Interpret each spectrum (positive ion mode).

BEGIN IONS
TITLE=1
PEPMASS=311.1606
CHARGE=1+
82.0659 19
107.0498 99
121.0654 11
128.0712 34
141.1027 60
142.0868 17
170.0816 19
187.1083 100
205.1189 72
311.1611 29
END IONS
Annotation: Ion C15H23N2O5+, likely [M+H]+ of C15H22N2O5; structure open. Retention time: 1.4 min.
Fragment ions: m/z 311.1611 precursor | m/z 205.1189 C8H17N2O4+ (C7H6O lost) | m/z 187.1083 C8H15N2O3+ (C7H8O2 lost) | m/z 170.0816 C8H12NO3+ (C7H11NO2 lost) | m/z 142.0868 C7H12NO2+ (C8H11NO3 lost) | m/z 141.1027 C7H13N2O+ (C8H10O4 lost) | m/z 128.0712 C6H10NO2+ (C9H13NO3 lost) | m/z 121.0654 C8H9O+ (C7H14N2O4 lost) | m/z 107.0498 C7H7O+ | m/z 82.0659 C5H8N+

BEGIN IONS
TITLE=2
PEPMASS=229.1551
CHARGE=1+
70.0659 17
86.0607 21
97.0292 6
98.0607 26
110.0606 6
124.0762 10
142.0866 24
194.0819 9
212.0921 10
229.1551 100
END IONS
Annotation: Tentative composition C11H21N2O3+. Retention time: 1.6 min.
Fragment ions: m/z 229.1551 precursor | m/z 142.0866 C7H12NO2+ (C4H9NO lost) | m/z 124.0762 C7H10NO+ (C4H11NO2 lost) | m/z 110.0606 C6H8NO+ (C5H13NO2 lost) | m/z 98.0607 C5H8NO+ (C6H13NO2 lost) | m/z 97.0292 C5H5O2+ (C6H16N2O lost) | m/z 86.0607 C4H8NO+ (C7H13NO2 lost) | m/z 70.0659 C4H8N+ (C7H13NO3 lost)

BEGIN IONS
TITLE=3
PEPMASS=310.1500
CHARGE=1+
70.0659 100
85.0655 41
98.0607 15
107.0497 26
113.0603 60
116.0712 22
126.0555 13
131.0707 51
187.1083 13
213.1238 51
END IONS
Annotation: Composition C12H24NO8+; not identified further. Retention time: 1.7 min.
Fragment ions: m/z 131.0707 C6H11O3+ (C6H13NO5 lost) | m/z 113.0603 C6H9O2+ (C6H15NO6 lost) | m/z 107.0497 C7H7O+ | m/z 85.0655 C5H9O+

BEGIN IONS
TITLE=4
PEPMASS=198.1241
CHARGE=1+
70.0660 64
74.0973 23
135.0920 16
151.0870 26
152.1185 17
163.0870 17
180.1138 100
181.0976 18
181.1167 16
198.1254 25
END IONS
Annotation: Composition C9H16N3O2+; not identified further. Retention time: 1.5 min.
Fragment ions: m/z 198.1254 precursor | m/z 181.0976 C9H13N2O2+ (NH3 lost) | m/z 180.1138 C9H14N3O+ (H2O lost) | m/z 163.0870 C9H11N2O+ (H2O + NH3 lost) | m/z 152.1185 C8H14N3+ (CH2O2 lost) | m/z 151.0870 C8H11N2O+ (CH5NO lost) | m/z 135.0920 C8H11N2+ (CH5NO2 lost) | m/z 74.0973 C4H12N+ (C5H4N2O2 lost) | m/z 70.0660 C4H8N+ (C5H8N2O2 lost)

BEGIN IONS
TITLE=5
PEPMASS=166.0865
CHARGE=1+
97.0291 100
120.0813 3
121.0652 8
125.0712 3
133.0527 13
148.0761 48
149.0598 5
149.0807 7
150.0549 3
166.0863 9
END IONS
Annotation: Composition C9H12NO2+; not identified further. Retention time: 1.7 min.
Fragment ions: m/z 166.0863 precursor | m/z 149.0598 C9H9O2+ (NH3 lost) | m/z 148.0761 C9H10NO+ (H2O lost) | m/z 133.0527 C8H7NO+• | m/z 121.0652 C8H9O+ (CH3NO lost) | m/z 97.0291 C5H5O2+ (C4H7N lost)

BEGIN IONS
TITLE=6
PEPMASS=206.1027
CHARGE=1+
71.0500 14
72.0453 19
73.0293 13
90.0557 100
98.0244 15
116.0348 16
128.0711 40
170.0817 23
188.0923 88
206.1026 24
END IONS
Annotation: Ion C8H16NO5+, likely [M+H]+ of C8H15NO5; structure open. Class: Carboxylic acids and derivatives. Retention time: 1.5 min.
Chance of each structure for C8H15NO5 [M+H]+: 3-[(2,3-dihydroxy-3-methylbutanoyl)amino]propanoic acid, CC(C)(O)C(O)C(=O)NCCC(=O)O 12% | 3-[(2,4-dihydroxy-3-methylbutanoyl)amino]propanoic acid, CC(CO)C(O)C(=O)NCCC(=O)O 5% | something else 83%
Fragment ions: m/z 206.1026 precursor | m/z 188.0923 C8H14NO4+ (H2O lost) | m/z 170.0817 C8H12NO3+ (2 H2O lost) | m/z 128.0711 C6H10NO2+ (C2H6O3 lost) | m/z 116.0348 C4H6NO3+ (C4H10O2 lost) | m/z 98.0244 C4H4NO2+ (C4H12O3 lost) | m/z 90.0557 C3H8NO2+ (C5H8O3 lost) | m/z 73.0293 C3H5O2+ (C5H11NO3 lost) | m/z 72.0453 C3H6NO+ (C5H10O4 lost) | m/z 71.0500 C4H7O+ (C4H9NO4 lost)

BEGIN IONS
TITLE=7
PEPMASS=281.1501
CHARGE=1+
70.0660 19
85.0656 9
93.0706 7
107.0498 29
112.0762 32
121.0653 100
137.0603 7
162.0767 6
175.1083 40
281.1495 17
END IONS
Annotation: Ion C14H21N2O4+, likely [M+H]+ of C14H20N2O4; structure open. Retention time: 1.6 min.
Fragment ions: m/z 281.1495 precursor | m/z 175.1083 C7H15N2O3+ (C7H6O lost) | m/z 162.0767 C6H12NO4+ (C8H9N lost) | m/z 137.0603 C8H9O2+ (C6H12N2O2 lost) | m/z 121.0653 C8H9O+ (C6H12N2O3 lost) | m/z 112.0762 C6H10NO+ (C8H11NO3 lost) | m/z 107.0498 C7H7O+ (C7H14N2O3 lost) | m/z 93.0706 C7H9+ (C7H12N2O4 lost) | m/z 85.0656 C5H9O+ (C9H12N2O3 lost) | m/z 70.0660 C4H8N+

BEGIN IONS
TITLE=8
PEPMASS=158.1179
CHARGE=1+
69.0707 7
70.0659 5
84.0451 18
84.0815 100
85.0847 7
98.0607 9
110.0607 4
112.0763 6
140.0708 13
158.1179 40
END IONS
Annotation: Ion C8H16NO2+, likely [M+H]+ of C8H15NO2; structure open. Retention time: 1.7 min.
Fragment ions: m/z 158.1179 precursor | m/z 112.0763 C6H10NO+ (C2H6O lost) | m/z 98.0607 C5H8NO+ (C3H8O lost) | m/z 84.0815 C5H10N+ (C3H6O2 lost) | m/z 84.0451 C4H6NO+ (C4H10O lost) | m/z 70.0659 C4H8N+ (C4H8O2 lost) | m/z 69.0707 C5H9+ (C3H7NO2 lost)

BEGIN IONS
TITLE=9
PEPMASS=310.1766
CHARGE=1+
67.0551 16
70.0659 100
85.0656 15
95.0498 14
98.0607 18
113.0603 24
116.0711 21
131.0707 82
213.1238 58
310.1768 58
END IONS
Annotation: Ion C15H24N3O4+, likely [M+H]+ of C15H23N3O4; structure open. Retention time: 1.6 min.
Chance of each structure for C15H23N3O4 [M+H]+: Pro-Pro-Pro, O=C(O)C1CCCN1C(=O)C1CCCN1C(=O)C1CCCN1 50% | something else 50%
Fragment ions: m/z 310.1768 precursor | m/z 213.1238 C10H17N2O3+ (C5H7NO lost) | m/z 131.0707 C6H11O3+ (C9H13N3O lost) | m/z 116.0711 C5H10NO2+ (C10H14N2O2 lost) | m/z 113.0603 C6H9O2+ (C9H15N3O2 lost) | m/z 98.0607 C5H8NO+ | m/z 95.0498 C6H7O+ | m/z 85.0656 C5H9O+ | m/z 70.0659 C4H8N+ | m/z 67.0551 C5H7+

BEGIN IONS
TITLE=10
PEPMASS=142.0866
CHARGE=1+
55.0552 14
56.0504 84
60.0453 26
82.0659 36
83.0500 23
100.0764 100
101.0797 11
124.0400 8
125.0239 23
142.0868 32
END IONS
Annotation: Composition C7H12NO2+; not identified further. Retention time: 1.5 min.
Fragment ions: m/z 142.0868 precursor | m/z 100.0764 C5H10NO+ (C2H2O lost) | m/z 83.0500 C5H7O+ (C2H5NO lost) | m/z 82.0659 C5H8N+ (C2H4O2 lost) | m/z 60.0453 C2H6NO+ (C5H6O lost) | m/z 56.0504 C3H6N+ (C4H6O2 lost) | m/z 55.0552 C4H7+ (C3H5NO2 lost)

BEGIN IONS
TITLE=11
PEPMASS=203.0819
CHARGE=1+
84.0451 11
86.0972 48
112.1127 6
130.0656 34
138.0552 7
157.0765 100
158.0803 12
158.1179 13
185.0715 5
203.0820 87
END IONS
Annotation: Composition C11H11N2O2+; not identified further. Retention time: 1.5 min.
Chance of each structure for C11H10N2O2 [M+H]+: Imino-tryptophan, N=C(Cc1c[nH]c2ccccc12)C(=O)O 7% | 1,2,3,6-tetrahydropyrrolo[3,2-e]indole-2-carboxylic acid, O=C(O)C1Cc2c(ccc3[nH]ccc23)N1 4% | something else 89%
Fragment ions: m/z 203.0820 precursor | m/z 185.0715 C11H9N2O+ (H2O lost) | m/z 157.0765 C10H9N2+ (CH2O2 lost) | m/z 138.0552 C7H8NO2+ (C4H3N lost) | m/z 130.0656 C9H8N+ (C2H3NO2 lost) | m/z 84.0451 C4H6NO+ (C7H5NO lost)

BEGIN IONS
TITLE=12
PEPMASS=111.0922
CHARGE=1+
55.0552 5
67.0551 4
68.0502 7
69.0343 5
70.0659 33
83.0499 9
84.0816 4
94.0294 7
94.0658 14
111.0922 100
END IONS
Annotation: Composition C6H11N2+; not identified further. Retention time: 1.6 min.
Fragment ions: m/z 111.0922 precursor | m/z 94.0658 C6H8N+ (NH3 lost) | m/z 84.0816 C5H10N+ (HCN lost) | m/z 70.0659 C4H8N+ (C2H3N lost) | m/z 68.0502 C4H6N+ (C2H5N lost) | m/z 67.0551 C5H7+ (CH4N2 lost) | m/z 55.0552 C4H7+ (C2H4N2 lost)

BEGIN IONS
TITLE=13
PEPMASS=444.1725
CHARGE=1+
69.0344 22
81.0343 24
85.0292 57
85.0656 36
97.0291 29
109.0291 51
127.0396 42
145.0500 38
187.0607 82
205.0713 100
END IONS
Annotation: Ion C16H30NO13+, likely [M+NH4]+ of C16H26O13; structure open. Retention time: 1.5 min.
Chance of each structure for C16H26O13 [M+NH4]+: CC(=O)OCC1OC(OC2OC(COC(C)=O)C(O)C(O)C2O)C(O)C(O)C1O 10% | CC(=O)OCC1OC(OC2C(COC(C)=O)OC(O)C(O)C2O)C(O)C(O)C1O 5% | 6',6''-diacetyl-beta-sophorose, CC(=O)OCC1OC(OC2C(O)OC(COC(C)=O)C(O)C2O)C(O)C(O)C1O 4% | something else 81%
Fragment ions: m/z 205.0713 C8H13O6+ | m/z 187.0607 C8H11O5+ | m/z 145.0500 C6H9O4+ | m/z 127.0396 C6H7O3+ | m/z 109.0291 C6H5O2+ | m/z 97.0291 C5H5O2+ | m/z 85.0656 C5H9O+ | m/z 85.0292 C4H5O2+ | m/z 81.0343 C5H5O+ | m/z 69.0344 C4H5O+

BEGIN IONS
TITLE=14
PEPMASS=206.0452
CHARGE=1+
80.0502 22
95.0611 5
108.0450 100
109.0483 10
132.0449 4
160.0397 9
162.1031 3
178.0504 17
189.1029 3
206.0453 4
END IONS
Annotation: Composition C10H8NO4+; not identified further. Retention time: 1.6 min.
Fragment ions: m/z 206.0453 precursor | m/z 178.0504 C9H8NO3+ (CO lost) | m/z 160.0397 C9H6NO2+ (CH2O2 lost) | m/z 108.0450 C6H6NO+ (C4H2O3 lost)

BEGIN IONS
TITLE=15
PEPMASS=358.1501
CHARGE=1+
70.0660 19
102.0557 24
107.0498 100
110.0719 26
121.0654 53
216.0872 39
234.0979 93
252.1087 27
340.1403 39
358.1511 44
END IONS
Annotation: Composition C16H24NO8+; not identified further. Retention time: 1.6 min.
Fragment ions: m/z 358.1511 precursor | m/z 340.1403 C16H22NO7+ (H2O lost) | m/z 252.1087 C9H18NO7+ (C7H6O lost) | m/z 234.0979 C9H16NO6+ (C7H8O2 lost) | m/z 216.0872 C9H14NO5+ (C7H10O3 lost) | m/z 121.0654 C8H9O+ | m/z 107.0498 C7H7O+ | m/z 102.0557 C4H8NO2+ | m/z 70.0660 C4H8N+

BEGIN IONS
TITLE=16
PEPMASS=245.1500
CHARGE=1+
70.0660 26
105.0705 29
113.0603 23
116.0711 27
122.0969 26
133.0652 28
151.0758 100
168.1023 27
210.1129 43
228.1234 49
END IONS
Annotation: Composition C11H21N2O4+; not identified further. Retention time: 1.7 min.
Fragment ions: m/z 228.1234 C11H18NO4+ (NH3 lost) | m/z 210.1129 C11H16NO3+ (H2O + NH3 lost) | m/z 168.1023 C9H14NO2+ (C2H7NO2 lost) | m/z 151.0758 C9H11O2+ (C2H10N2O2 lost) | m/z 133.0652 C9H9O+ (C2H12N2O3 lost) | m/z 122.0969 C8H12N+ (C3H9NO4 lost) | m/z 116.0711 C5H10NO2+ (C6H11NO2 lost) | m/z 113.0603 C6H9O2+ (C5H12N2O2 lost) | m/z 105.0705 C8H9+ (C3H12N2O4 lost) | m/z 70.0660 C4H8N+ (C7H13NO4 lost)

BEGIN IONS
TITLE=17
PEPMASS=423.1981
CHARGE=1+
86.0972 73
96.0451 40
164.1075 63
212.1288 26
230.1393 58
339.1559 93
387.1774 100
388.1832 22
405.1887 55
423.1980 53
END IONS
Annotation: Ion C17H31N2O10+, likely [M+H]+ of C17H30N2O10; structure open. Class: Carboxylic acids and derivatives. Retention time: 1.5 min.
Chance of each structure for C17H30N2O10 [M+H]+: N-Fructosyl isoleucylglutamate, CCC(C)C(NCC1(O)OCC(O)C(O)C1O)C(=O)NC(CCC(=O)O)C(=O)O 14% | CC(C)CC(NCC(=O)C(O)C(O)C(O)CO)C(=O)NC(CCC(=O)O)C(=O)O (in silico) 10% | something else 76%
Fragment ions: m/z 423.1980 precursor | m/z 405.1887 C17H29N2O9+ (H2O lost) | m/z 387.1774 C17H27N2O8+ (2 H2O lost) | m/z 339.1559 C16H23N2O6+ (CH8O4 lost) | m/z 230.1393 C11H20NO4+ (C6H11NO6 lost) | m/z 212.1288 C11H18NO3+ | m/z 164.1075 C10H14NO+ | m/z 96.0451 C5H6NO+ | m/z 86.0972 C5H12N+

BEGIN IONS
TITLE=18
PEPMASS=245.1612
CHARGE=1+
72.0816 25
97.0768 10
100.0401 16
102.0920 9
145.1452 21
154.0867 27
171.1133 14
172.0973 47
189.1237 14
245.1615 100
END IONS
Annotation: Ion C10H21N4O3+, likely [M+H]+ of C10H20N4O3; structure open. Retention time: 1.5 min.
Fragment ions: m/z 245.1615 precursor | m/z 189.1237 C8H17N2O3+ (C2H4N2 lost) | m/z 172.0973 C8H14NO3+ (C2H7N3 lost) | m/z 171.1133 C8H15N2O2+ (C2H6N2O lost) | m/z 154.0867 C8H12NO2+ (C2H9N3O lost) | m/z 145.1452 C6H17N4+ (C4H4O3 lost) | m/z 102.0920 C5H12NO+ (C5H9N3O2 lost) | m/z 100.0401 C4H6NO2+ (C6H15N3O lost) | m/z 97.0768 C5H9N2+ (C5H12N2O3 lost) | m/z 72.0816 C4H10N+ (C6H11N3O3 lost)

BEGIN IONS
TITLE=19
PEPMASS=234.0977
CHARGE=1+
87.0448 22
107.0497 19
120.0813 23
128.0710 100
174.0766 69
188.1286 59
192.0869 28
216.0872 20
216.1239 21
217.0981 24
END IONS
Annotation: Ion C9H16NO6+, likely [M+H]+ of C9H15NO6; structure open. Class: Carboxylic acids and derivatives. Retention time: 1.6 min.
Chance of each structure for C9H15NO6 [M+H]+: CC(=O)OC(C)C(NC(C)C(=O)O)C(=O)O 10% | 2-[[(1S)-1-carboxyethyl]amino]hexanedioic acid, CC(NC(CCCC(=O)O)C(=O)O)C(=O)O 6% | something else 84%
Fragment ions: m/z 216.0872 C9H14NO5+ (H2O lost) | m/z 192.0869 C7H14NO5+ (C2H2O lost) | m/z 174.0766 C7H12NO4+ (C2H4O2 lost) | m/z 128.0710 C6H10NO2+ (C3H6O4 lost) | m/z 120.0813 C8H10N+ (CH6O6 lost) | m/z 107.0497 C7H7O+ (C2H9NO5 lost) | m/z 87.0448 C4H7O2+ (C5H9NO4 lost)

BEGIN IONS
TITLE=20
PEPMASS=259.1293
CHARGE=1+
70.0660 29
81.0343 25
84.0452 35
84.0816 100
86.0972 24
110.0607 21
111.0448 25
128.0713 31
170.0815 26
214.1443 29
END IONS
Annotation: Ion C11H19N2O5+, likely [M+H]+ of C11H18N2O5; structure open. Retention time: 1.7 min.
Fragment ions: m/z 170.0815 C8H12NO3+ (C3H7NO2 lost) | m/z 128.0713 C6H10NO2+ (C5H9NO3 lost) | m/z 111.0448 C6H7O2+ (C5H12N2O3 lost) | m/z 110.0607 C6H8NO+ (C5H11NO4 lost) | m/z 86.0972 C5H12N+ (C6H7NO5 lost) | m/z 84.0816 C5H10N+ (C6H9NO5 lost) | m/z 84.0452 C4H6NO+ (C7H13NO4 lost) | m/z 81.0343 C5H5O+ (C6H14N2O4 lost) | m/z 70.0660 C4H8N+ (C7H11NO5 lost)

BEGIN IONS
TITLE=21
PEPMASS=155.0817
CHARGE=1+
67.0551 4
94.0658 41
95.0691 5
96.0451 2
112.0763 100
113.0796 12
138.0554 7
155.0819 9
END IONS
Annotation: Ion C7H11N2O2+, likely [M+H]+ of C7H10N2O2; structure open. Retention time: 1.5 min.
Fragment ions: m/z 155.0819 precursor | m/z 138.0554 C7H8NO2+ (NH3 lost) | m/z 112.0763 C6H10NO+ (HNCO lost) | m/z 94.0658 C6H8N+ (CH3NO2 lost)

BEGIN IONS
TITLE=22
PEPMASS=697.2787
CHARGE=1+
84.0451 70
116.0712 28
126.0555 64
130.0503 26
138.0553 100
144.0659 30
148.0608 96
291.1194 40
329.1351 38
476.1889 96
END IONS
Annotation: Ion C27H45N4O17+, likely [M+H]+ of C27H44N4O17; structure open. Retention time: 1.6 min.
Chance of each structure for C27H44N4O17 [M+H]+: (NAG)(NAM)-Ae, CC(=O)NC1C(OC2C(CO)OC(O)C(NC(C)=O)C2OC(C)C(=O)NC(C)C(=O)NC(CCC(=O)O)C(=O)O)OC(CO)C(O)C1O 46% | something else 54%
Fragment ions: m/z 476.1889 C19H30N3O11+ | m/z 291.1194 C11H19N2O7+ | m/z 148.0608 C5H10NO4+ | m/z 144.0659 C6H10NO3+ | m/z 138.0553 C7H8NO2+ | m/z 130.0503 C5H8NO3+ | m/z 126.0555 C6H8NO2+ | m/z 116.0712 C5H10NO2+ | m/z 84.0451 C4H6NO+

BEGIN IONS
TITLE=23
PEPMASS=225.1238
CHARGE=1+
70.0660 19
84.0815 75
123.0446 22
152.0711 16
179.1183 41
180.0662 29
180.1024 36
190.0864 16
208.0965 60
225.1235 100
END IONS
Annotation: Ion C11H17N2O3+, likely [M+H]+ of C11H16N2O3; structure open. Retention time: 1.6 min.
Fragment ions: m/z 225.1235 precursor | m/z 190.0864 C11H12NO2+ (H2O + NH3 lost) | m/z 180.1024 C10H14NO2+ (CH3NO lost) | m/z 180.0662 C9H10NO3+ (C2H7N lost) | m/z 179.1183 C10H15N2O+ (CH2O2 lost) | m/z 152.0711 C8H10NO2+ (C3H7NO lost) | m/z 123.0446 C7H7O2+ (C4H10N2O lost) | m/z 84.0815 C5H10N+ (C6H7NO3 lost) | m/z 70.0660 C4H8N+ (C7H9NO3 lost)

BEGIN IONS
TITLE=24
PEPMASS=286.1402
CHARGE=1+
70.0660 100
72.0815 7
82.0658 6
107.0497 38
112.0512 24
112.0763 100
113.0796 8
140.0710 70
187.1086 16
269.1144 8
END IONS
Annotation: Ion C12H20N3O5+, likely [M+H]+ of C12H19N3O5; structure open. Class: Carboxylic acids and derivatives. Retention time: 1.7 min.
Chance of each structure for C12H19N3O5 [M+H]+: CC(=O)N1CCCC1C(=O)NC(CCC(N)=O)C(=O)O (in silico) 15% | something else 85%
Fragment ions: m/z 269.1144 C12H17N2O5+ (NH3 lost) | m/z 187.1086 C8H15N2O3+ (C4H5NO2 lost) | m/z 140.0710 C7H10NO2+ (C5H10N2O3 lost) | m/z 112.0763 C6H10NO+ (C6H10N2O4 lost) | m/z 112.0512 C4H6N3O+ (C8H14O4 lost) | m/z 107.0497 C7H7O+ (C5H13N3O4 lost) | m/z 82.0658 C5H8N+ | m/z 72.0815 C4H10N+ | m/z 70.0660 C4H8N+

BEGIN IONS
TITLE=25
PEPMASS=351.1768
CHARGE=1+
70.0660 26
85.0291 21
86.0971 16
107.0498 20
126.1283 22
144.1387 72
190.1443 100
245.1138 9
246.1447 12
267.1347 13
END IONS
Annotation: Ion C14H27N2O8+, likely [M+H]+ of C14H26N2O8; structure open. Class: Carboxylic acids and derivatives. Retention time: 1.7 min.
Fragment ions: m/z 267.1347 C13H19N2O4+ (CH8O4 lost) | m/z 245.1138 C10H17N2O5+ (C4H10O3 lost) | m/z 190.1443 C9H20NO3+ (C5H7NO5 lost) | m/z 144.1387 C8H18NO+ | m/z 126.1283 C8H16N+ | m/z 107.0498 C7H7O+ | m/z 86.0971 C5H12N+ | m/z 85.0291 C4H5O2+ | m/z 70.0660 C4H8N+

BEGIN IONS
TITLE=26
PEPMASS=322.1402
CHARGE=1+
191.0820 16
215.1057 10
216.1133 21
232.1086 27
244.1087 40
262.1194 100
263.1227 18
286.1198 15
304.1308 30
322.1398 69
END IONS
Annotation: Ion C15H20N3O5+, likely [M+H]+ of C15H19N3O5; structure open. Retention time: 1.5 min.
Fragment ions: m/z 322.1398 precursor | m/z 304.1308 C15H18N3O4+ (H2O lost) | m/z 286.1198 C15H16N3O3+ (2 H2O lost) | m/z 262.1194 C13H16N3O3+ (C2H4O2 lost) | m/z 244.1087 C13H14N3O2+ (C2H6O3 lost) | m/z 232.1086 C12H14N3O2+ (C3H6O3 lost) | m/z 216.1133 C12H14N3O+ (C3H6O4 lost) | m/z 215.1057 C12H13N3O+• | m/z 191.0820 C10H11N2O2+ (C5H9NO3 lost)

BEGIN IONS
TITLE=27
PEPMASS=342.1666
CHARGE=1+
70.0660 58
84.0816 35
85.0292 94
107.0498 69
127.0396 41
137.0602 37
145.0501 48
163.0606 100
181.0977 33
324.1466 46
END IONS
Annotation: Tentative composition C15H24N3O6+. Retention time: 1.5 min.
Fragment ions: m/z 181.0977 C9H13N2O2+ (C6H11NO4 lost) | m/z 163.0606 C6H11O5+ (C9H13N3O lost) | m/z 145.0501 C6H9O4+ (C9H15N3O2 lost) | m/z 137.0602 C8H9O2+ | m/z 127.0396 C6H7O3+ | m/z 107.0498 C7H7O+ | m/z 85.0292 C4H5O2+ | m/z 84.0816 C5H10N+ | m/z 70.0660 C4H8N+

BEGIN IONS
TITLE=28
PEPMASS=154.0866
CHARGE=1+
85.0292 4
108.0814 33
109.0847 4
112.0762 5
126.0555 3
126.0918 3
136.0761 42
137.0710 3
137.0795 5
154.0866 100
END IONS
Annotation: Composition C8H12NO2+; not identified further. Retention time: 1.7 min.
Fragment ions: m/z 154.0866 precursor | m/z 136.0761 C8H10NO+ (H2O lost) | m/z 126.0918 C7H12NO+ (CO lost) | m/z 126.0555 C6H8NO2+ (C2H4 lost) | m/z 112.0762 C6H10NO+ (C2H2O lost) | m/z 108.0814 C7H10N+ (CH2O2 lost) | m/z 85.0292 C4H5O2+ (C4H7N lost)

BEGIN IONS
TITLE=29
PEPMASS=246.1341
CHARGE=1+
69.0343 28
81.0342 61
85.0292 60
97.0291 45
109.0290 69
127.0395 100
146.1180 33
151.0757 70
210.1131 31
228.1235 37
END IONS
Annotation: Composition C11H20NO5+; not identified further. Retention time: 1.7 min.
Fragment ions: m/z 228.1235 C11H18NO4+ (H2O lost) | m/z 210.1131 C11H16NO3+ (2 H2O lost) | m/z 151.0757 C9H11O2+ (C2H9NO3 lost) | m/z 146.1180 C7H16NO2+ (C4H4O3 lost) | m/z 127.0395 C6H7O3+ (C5H13NO2 lost) | m/z 109.0290 C6H5O2+ (C5H15NO3 lost) | m/z 97.0291 C5H5O2+ (C6H15NO3 lost) | m/z 85.0292 C4H5O2+ (C7H15NO3 lost) | m/z 81.0342 C5H5O+ (C6H15NO4 lost) | m/z 69.0343 C4H5O+ (C7H15NO4 lost)

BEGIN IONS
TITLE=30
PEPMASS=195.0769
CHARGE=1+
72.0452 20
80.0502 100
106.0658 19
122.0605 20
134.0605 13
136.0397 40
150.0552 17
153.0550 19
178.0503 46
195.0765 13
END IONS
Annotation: Composition C9H11N2O3+; not identified further. Retention time: 1.6 min.
Fragment ions: m/z 195.0765 precursor | m/z 178.0503 C9H8NO3+ (NH3 lost) | m/z 153.0550 C8H9O3+ (CH2N2 lost) | m/z 150.0552 C8H8NO2+ (CH3NO lost) | m/z 136.0397 C7H6NO2+ (C2H5NO lost) | m/z 134.0605 C8H8NO+ (CH3NO2 lost) | m/z 122.0605 C7H8NO+ (C2H3NO2 lost) | m/z 106.0658 C7H8N+ (C2H3NO3 lost) | m/z 80.0502 C5H6N+ (C4H5NO3 lost) | m/z 72.0452 C3H6NO+ (C6H5NO2 lost)

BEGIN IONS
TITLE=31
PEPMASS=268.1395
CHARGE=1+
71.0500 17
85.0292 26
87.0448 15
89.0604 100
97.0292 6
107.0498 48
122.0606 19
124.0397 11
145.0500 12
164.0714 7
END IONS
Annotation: Ion C10H22NO7+, likely [M+NH4]+ of C10H18O7; structure open. Retention time: 1.6 min.
Chance of each structure for C10H18O7 [M+NH4]+: CC(=O)CCOC1OC(CO)C(O)C(O)C1O (in silico) 5% | 3,4-epoxybutyl-alpha-glucopyranoside, OCC1OC(OCCC2CO2)C(O)C(O)C1O 4% | CC(=O)C(C)OC1OC(CO)C(O)C(O)C1O (in silico) 3% | something else 88%
Fragment ions: m/z 164.0714 C9H10NO2+ (CH12O5 lost) | m/z 145.0500 C6H9O4+ (C4H13NO3 lost) | m/z 107.0498 C7H7O+ (C3H15NO6 lost) | m/z 97.0292 C5H5O2+ (C5H17NO5 lost) | m/z 89.0604 C4H9O2+ (C6H13NO5 lost) | m/z 87.0448 C4H7O2+ (C6H15NO5 lost) | m/z 85.0292 C4H5O2+ (C6H17NO5 lost) | m/z 71.0500 C4H7O+ (C6H15NO6 lost)

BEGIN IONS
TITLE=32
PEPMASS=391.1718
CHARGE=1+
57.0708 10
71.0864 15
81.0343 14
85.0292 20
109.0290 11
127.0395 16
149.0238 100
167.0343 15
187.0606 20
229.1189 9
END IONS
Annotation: Tentative composition C16H27N2O9+. Another ion of the same compound would help confirm this. Retention time: 1.6 min.
Fragment ions: m/z 229.1189 C10H17N2O4+ (C6H10O5 lost) | m/z 187.0606 C8H11O5+ | m/z 167.0343 C8H7O4+ | m/z 149.0238 C8H5O3+ | m/z 127.0395 C6H7O3+ | m/z 109.0290 C6H5O2+ | m/z 85.0292 C4H5O2+ | m/z 81.0343 C5H5O+ | m/z 71.0864 C5H11+ | m/z 57.0708 C4H9+

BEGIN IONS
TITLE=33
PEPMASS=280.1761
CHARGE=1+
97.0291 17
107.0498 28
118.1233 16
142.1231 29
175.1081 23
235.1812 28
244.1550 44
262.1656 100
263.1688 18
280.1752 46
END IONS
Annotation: Ion C12H26NO6+, likely [M+H]+ of C12H25NO6; structure open. Retention time: 1.7 min.
Fragment ions: m/z 280.1752 precursor | m/z 262.1656 C12H24NO5+ (H2O lost) | m/z 244.1550 C12H22NO4+ (2 H2O lost) | m/z 142.1231 C8H16NO+ (C4H10O5 lost) | m/z 118.1233 C6H16NO+ (C6H10O5 lost) | m/z 107.0498 C7H7O+ (C5H19NO5 lost) | m/z 97.0291 C5H5O2+ (C7H21NO4 lost)

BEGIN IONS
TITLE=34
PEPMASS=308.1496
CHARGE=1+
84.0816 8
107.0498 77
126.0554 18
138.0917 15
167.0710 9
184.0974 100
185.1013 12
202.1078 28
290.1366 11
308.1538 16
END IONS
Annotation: Ion C16H22NO5+, likely [M+H]+ of C16H21NO5; structure open. Retention time: 1.7 min.
Fragment ions: m/z 308.1538 precursor | m/z 202.1078 C9H16NO4+ (C7H6O lost) | m/z 184.0974 C9H14NO3+ (C7H8O2 lost) | m/z 167.0710 C9H11O3+ (C7H11NO2 lost) | m/z 138.0917 C8H12NO+ (C8H10O4 lost) | m/z 126.0554 C6H8NO2+ (C10H14O3 lost) | m/z 107.0498 C7H7O+ | m/z 84.0816 C5H10N+

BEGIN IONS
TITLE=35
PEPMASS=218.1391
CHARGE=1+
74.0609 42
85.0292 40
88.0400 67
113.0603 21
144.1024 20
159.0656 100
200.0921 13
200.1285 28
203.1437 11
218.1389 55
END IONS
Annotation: Composition C10H20NO4+; not identified further. Retention time: 1.5 min.
Fragment ions: m/z 218.1389 precursor | m/z 200.1285 C10H18NO3+ (H2O lost) | m/z 159.0656 C7H11O4+ (C3H9N lost) | m/z 144.1024 C7H14NO2+ (C3H6O2 lost) | m/z 113.0603 C6H9O2+ (C4H11NO2 lost) | m/z 88.0400 C3H6NO2+ (C7H14O2 lost) | m/z 85.0292 C4H5O2+ (C6H15NO2 lost) | m/z 74.0609 C3H8NO+ (C7H12O3 lost)

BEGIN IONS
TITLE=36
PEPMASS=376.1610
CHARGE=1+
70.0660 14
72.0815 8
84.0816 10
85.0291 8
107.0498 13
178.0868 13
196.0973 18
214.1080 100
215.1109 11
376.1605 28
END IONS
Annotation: Composition C16H26NO9+; not identified further. Retention time: 1.7 min.
Fragment ions: m/z 376.1605 precursor | m/z 214.1080 C10H16NO4+ (C6H10O5 lost) | m/z 196.0973 C10H14NO3+ (C6H12O6 lost) | m/z 178.0868 C10H12NO2+ (C6H14O7 lost) | m/z 107.0498 C7H7O+ | m/z 85.0291 C4H5O2+ | m/z 84.0816 C5H10N+ | m/z 72.0815 C4H10N+ | m/z 70.0660 C4H8N+

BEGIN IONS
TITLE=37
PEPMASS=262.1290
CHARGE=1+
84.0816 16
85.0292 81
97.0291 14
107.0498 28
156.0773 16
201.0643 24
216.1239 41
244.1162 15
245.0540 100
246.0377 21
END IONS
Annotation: Level 3: CAR 4:1;O2 | C11H19NO6 | [M+H]+. Retention time: 1.6 min.
Fragment ions: m/z 216.1239 C10H18NO4+ (CH2O2 lost) | m/z 201.0643 C8H11NO5+• | m/z 107.0498 C7H7O+ (C4H13NO5 lost) | m/z 97.0291 C5H5O2+ (C6H15NO4 lost) | m/z 85.0292 C4H5O2+ (C7H15NO4 lost) | m/z 84.0816 C5H10N+ (C6H10O6 lost)

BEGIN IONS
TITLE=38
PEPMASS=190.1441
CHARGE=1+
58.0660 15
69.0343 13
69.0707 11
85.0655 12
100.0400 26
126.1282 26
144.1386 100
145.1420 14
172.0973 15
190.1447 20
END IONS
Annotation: Ion C9H20NO3+, likely [M+H]+ of C9H19NO3; structure open. Class: Carboxylic acids and derivatives. Retention time: 1.6 min.
Chance of each structure for C9H19NO3 [M+H]+: CCC(C)C(NC(C)CO)C(=O)O 10% | something else 90%
Fragment ions: m/z 190.1447 precursor | m/z 144.1386 C8H18NO+ (CH2O2 lost) | m/z 126.1282 C8H16N+ (CH2O2 + H2O lost) | m/z 100.0400 C4H6NO2+ (C5H14O lost) | m/z 85.0655 C5H9O+ (C4H11NO2 lost) | m/z 69.0707 C5H9+ (C4H11NO3 lost) | m/z 69.0343 C4H5O+ (C5H15NO2 lost) | m/z 58.0660 C3H8N+ (C6H12O3 lost)

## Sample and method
Species: Cyrtopodium glutiniferum
Mass spectrometer: Q Exactive Plus
Study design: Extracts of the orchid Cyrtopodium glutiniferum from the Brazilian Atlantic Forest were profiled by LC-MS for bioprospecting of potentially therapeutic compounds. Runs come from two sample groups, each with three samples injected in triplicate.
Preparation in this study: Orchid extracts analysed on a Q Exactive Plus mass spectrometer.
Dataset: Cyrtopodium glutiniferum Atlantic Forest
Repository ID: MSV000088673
